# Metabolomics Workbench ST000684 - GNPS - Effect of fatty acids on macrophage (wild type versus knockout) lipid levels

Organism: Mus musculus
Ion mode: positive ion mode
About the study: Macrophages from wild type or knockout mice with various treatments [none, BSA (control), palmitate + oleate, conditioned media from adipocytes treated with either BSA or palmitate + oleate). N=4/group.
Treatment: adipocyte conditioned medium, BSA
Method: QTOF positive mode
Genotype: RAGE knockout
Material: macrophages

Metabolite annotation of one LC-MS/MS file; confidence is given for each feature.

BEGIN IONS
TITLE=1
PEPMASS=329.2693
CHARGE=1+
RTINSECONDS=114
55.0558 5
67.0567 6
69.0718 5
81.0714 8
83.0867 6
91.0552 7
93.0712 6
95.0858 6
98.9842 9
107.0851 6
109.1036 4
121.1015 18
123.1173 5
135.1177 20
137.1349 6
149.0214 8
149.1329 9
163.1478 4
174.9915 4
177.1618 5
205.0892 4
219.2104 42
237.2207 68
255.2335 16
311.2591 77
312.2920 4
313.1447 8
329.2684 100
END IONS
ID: Composition C19H37O4+; not identified further. Likely class: Glycerolipids.
Assigned peaks: 329.2684: C19H37O4+ (precursor); 311.2591: C19H35O3+; 255.2335: C16H31O2+; 237.2207: C16H29O+; 219.2104: C16H27+; 163.1478: C12H19+; 149.1329: C11H17+; 135.1177: C10H15+; 123.1173: C9H15+; 121.1015: C9H13+; 107.0851: C8H11+; 95.0858: C7H11+; 91.0552: C7H7+

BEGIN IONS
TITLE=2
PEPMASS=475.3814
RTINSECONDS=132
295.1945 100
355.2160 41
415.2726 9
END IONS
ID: No annotation.

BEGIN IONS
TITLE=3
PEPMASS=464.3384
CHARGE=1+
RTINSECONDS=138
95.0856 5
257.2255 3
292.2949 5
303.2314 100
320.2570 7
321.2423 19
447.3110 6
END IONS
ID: Composition C27H46NO5+; not identified further.
Assigned peaks: 447.3110: C27H43O5+; 321.2423: C20H33O3+; 320.2570: C20H34NO2+; 303.2314: C20H31O2+; 95.0856: C7H11+
Ranked candidates for C27H42O5 [M+NH4]+: 18% CC(C)CCCC(C)C1CCC2C(=CC(=O)OC3(C)CCC(O)CC3=O)C(=O)CCC21C; 82% something else

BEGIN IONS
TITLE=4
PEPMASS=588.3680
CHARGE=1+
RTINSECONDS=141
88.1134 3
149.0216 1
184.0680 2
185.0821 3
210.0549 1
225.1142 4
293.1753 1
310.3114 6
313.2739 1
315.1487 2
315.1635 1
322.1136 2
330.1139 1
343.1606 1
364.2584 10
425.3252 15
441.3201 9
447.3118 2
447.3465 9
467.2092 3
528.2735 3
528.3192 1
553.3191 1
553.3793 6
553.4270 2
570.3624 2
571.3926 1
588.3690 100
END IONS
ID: Formula only (level 4): ion C30H55NO8P+; adduct uncertain.
Assigned peaks: 588.3690: C30H55NO8P+ (precursor); 447.3465: C28H47O4+; 447.3118: C27H43O5+; 425.3252: C25H45O5+; 364.2584: C22H36O4+•; 313.2739: C19H37O3+; 310.3114: C20H40NO+; 293.1753: C17H25O4+; 225.1142: C15H15NO+•; 210.0549: C13H8NO2+

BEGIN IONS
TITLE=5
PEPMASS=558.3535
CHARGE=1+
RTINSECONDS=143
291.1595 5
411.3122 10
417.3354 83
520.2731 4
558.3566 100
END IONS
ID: LPE 24:4, C29H52NO7P, [M+H]+; lysophosphatidylethanolamine by its class-specific fragments. The chain is known only by its carbons and double bonds.
Assigned peaks: 558.3566: C29H53NO7P+ (precursor); 417.3354: C27H45O3+; 291.1595: C17H23O4+

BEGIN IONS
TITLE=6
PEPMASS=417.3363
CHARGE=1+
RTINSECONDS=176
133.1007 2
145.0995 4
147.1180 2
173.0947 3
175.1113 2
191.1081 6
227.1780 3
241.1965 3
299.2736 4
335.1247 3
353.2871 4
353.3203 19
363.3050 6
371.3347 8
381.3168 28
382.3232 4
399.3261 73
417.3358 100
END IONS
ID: Ion C27H45O3+, likely [M+H]+ of C27H44O3; structure open.
Assigned peaks: 417.3358: C27H45O3+ (precursor); 399.3261: C27H43O2+; 381.3168: C27H41O+; 363.3050: C27H39+; 353.3203: C26H41+; 299.2736: C22H35+
Ranked candidates for C27H44O3 [M+H]+: 6% DHCEO, CC(C)CCCC(C)C1CCC2C3=CC(=O)C4(O)CC(O)CCC4(C)C3CCC21C; 6% CC(C)CCCC(C)C1CCC2C3CC(=O)C4CC(=O)C(O)CC4(C)C3CCC12C; 6% CC(C)CCCC(C)C1CCC2C3C(=O)C(=O)C4CC(O)CCC4(C)C3CCC12C; 5% 2,22,25-trideoxyecdysone, CC(C)CCCC(C)C1CCC2(O)C3=CC(=O)C4CC(O)CCC4(C)C3CCC12C; 77% something else

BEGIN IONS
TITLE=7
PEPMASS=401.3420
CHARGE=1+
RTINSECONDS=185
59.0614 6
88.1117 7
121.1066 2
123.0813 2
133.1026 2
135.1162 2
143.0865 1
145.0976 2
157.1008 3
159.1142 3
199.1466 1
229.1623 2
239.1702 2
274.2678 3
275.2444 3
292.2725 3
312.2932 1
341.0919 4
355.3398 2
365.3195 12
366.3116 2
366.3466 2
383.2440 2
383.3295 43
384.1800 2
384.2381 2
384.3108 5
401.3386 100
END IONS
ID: Ion C27H45O2+, likely [M+H]+ of C27H44O2; structure open.
Assigned peaks: 401.3386: C27H45O2+ (precursor); 383.3295: C27H43O+; 365.3195: C27H41+; 157.1008: C12H13+; 123.0813: C8H11O+
Ranked candidates: 27% alfacalcidol, C=C1C(=CC=C2CCCC3(C)C2CCC3C(C)CCCC(C)C)CC(O)CC1O as [M+H]+; 7% cholesta-5,7-dien-3beta,25-diol, CC(CCCC(C)(C)O)C1CCC2C3=CC=C4CC(O)CCC4(C)C3CCC21C as [M+H]+; 7% 7alpha,25-dihydroxycholesterol, CC(CCCC(C)(C)O)C1CCC2C3C(O)C=C4CC(O)CCC4(C)C3CCC12C as [M+H-H2O]+; 6% cholestan-6-oxo-3,5-diol (LMST01010126), CC(C)CCCC(C)C1CCC2C3CC(=O)C4(O)CC(O)CCC4(C)C3CCC12C as [M+H-H2O]+; 53% something else

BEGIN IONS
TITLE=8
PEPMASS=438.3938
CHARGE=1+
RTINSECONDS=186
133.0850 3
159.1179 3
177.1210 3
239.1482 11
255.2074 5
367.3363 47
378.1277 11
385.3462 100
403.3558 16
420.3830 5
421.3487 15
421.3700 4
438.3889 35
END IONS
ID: Ion C27H52NO3+, likely [M+NH4]+ of C27H48O3; structure open.
Assigned peaks: 438.3889: C27H52NO3+ (precursor); 420.3830: C27H50NO2+; 403.3558: C27H47O2+; 385.3462: C27H45O+; 367.3363: C27H43+
Ranked candidates for C27H48O3 [M+NH4]+: 37% Cholestane-3,5,6-triol, CC(C)CCCC(C)C1CCC2C3CC(O)C4(O)CC(O)CCC4(C)C3CCC12C; 21% 5beta-cholestane-3alpha,7alpha,12alpha-triol, CC(C)CCCC(C)C1CCC2C3C(O)CC4CC(O)CCC4(C)C3CC(O)C12C; 7% CC(C)CCCC(C)C1CCC2C1(C)CCC1C3(C)CCC(O)CC3C(O)CC21O; 5% CC(C)CCCC(C)C1CCC2C3C(O)CC4(O)CC(O)CCC4(C)C3CCC12C; 4% CC(C)CCCC(C)C1CCC2C3C(O)C(O)C4CC(O)CCC4(C)C3CCC12C; 26% something else

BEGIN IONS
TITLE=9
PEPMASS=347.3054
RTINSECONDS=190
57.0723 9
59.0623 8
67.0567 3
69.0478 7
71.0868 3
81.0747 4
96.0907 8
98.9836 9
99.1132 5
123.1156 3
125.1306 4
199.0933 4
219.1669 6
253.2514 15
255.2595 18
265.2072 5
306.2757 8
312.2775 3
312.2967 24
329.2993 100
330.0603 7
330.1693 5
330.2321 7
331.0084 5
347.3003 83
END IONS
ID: No confident match or formula.

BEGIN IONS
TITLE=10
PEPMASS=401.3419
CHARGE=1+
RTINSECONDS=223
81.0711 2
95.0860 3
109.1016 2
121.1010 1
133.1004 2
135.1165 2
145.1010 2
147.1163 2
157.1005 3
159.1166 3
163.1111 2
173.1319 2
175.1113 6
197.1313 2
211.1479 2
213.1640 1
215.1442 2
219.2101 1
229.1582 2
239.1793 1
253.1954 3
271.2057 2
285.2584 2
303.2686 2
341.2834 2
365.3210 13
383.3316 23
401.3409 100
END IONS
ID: Ion C27H45O2+, likely [M+H]+ of C27H44O2; structure open. Likely class: Steroids and steroid derivatives.
Assigned peaks: 401.3409: C27H45O2+ (precursor); 383.3316: C27H43O+; 365.3210: C27H41+; 341.2834: C24H37O+; 303.2686: C21H35O+; 285.2584: C21H33+; 271.2057: C19H27O+; 229.1582: C16H21O+; 219.2101: C16H27+; 215.1442: C15H19O+; 213.1640: C16H21+; 211.1479: C16H19+; 197.1313: C15H17+; 175.1113: C12H15O+; 173.1319: C13H17+; 163.1111: C11H15O+; 159.1166: C12H15+; 157.1005: C12H13+; 147.1163: C11H15+; 145.1010: C11H13+; 135.1165: C10H15+; 133.1004: C10H13+; 121.1010: C9H13+; 109.1016: C8H13+; 95.0860: C7H11+
Ranked candidates for C27H44O2 [M+H]+: 5% cholesta-5,7-dien-3beta,25-diol, CC(CCCC(C)(C)O)C1CCC2C3=CC=C4CC(O)CCC4(C)C3CCC21C; 4% alfacalcidol, C=C1C(=CC=C2CCCC3(C)C2CCC3C(C)CCCC(C)C)CC(O)CC1O; 4% CC(C)CCCC(C)C1CCC2C3=C(C(=O)CC21C)C1(C)CCC(O)CC1CC3; 87% something else

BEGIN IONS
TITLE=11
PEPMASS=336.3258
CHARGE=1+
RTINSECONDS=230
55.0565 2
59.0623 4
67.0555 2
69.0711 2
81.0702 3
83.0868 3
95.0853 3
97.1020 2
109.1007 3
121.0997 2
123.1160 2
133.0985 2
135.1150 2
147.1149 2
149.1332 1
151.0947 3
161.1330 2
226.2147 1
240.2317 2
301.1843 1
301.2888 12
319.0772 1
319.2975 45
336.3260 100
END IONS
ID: Composition C22H42NO+; not identified further.
Assigned peaks: 336.3260: C22H42NO+ (precursor); 319.2975: C22H39O+; 301.2888: C22H37+; 123.1160: C9H15+; 109.1007: C8H13+; 95.0853: C7H11+; 81.0702: C6H9+

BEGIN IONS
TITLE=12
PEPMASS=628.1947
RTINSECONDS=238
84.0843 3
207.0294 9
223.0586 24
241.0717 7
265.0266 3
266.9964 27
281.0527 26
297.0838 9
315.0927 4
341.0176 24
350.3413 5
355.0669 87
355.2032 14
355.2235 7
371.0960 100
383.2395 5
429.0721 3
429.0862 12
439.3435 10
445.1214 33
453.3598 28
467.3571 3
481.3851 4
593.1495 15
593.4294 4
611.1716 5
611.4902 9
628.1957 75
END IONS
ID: Unassigned.
